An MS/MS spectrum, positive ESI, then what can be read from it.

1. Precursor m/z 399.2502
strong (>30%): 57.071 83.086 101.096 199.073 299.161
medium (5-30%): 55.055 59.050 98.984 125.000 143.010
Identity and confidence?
[M+H]+ of C18H39O7P: Tri(butoxyethyl)phosphate, CCCCOCCOP(=O)(OCCOCCCC)OCCOCCCC. Likely class: Organic phosphoric acids and derivatives. Confidence 0.97. RT = 5.5 min.
Candidates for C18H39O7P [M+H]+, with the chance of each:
- Tri(butoxyethyl)phosphate, CCCCOCCOP(=O)(OCCOCCCC)OCCOCCCC, p=0.97
- other, p=0.03
Peaks:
- 299.161 C12H28O6P+ from *OP(=O)(OCCOCCCC)OCCOCCCC
- 199.073 C6H16O5P+
- 143.010 C2H8O5P+
- 125.000 C2H6O4P+
- 101.096 C6H13O+ from *CCOCCCC
- 98.984 H4O4P+
- 83.086 C6H11+
- 59.050 C3H7O+
- 57.071 C4H9+ from *CCCC
- 55.055 C4H7+

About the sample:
Source: Homo sapiens
Instrument: Q Exactive
This injection: material: blood plasma
Title: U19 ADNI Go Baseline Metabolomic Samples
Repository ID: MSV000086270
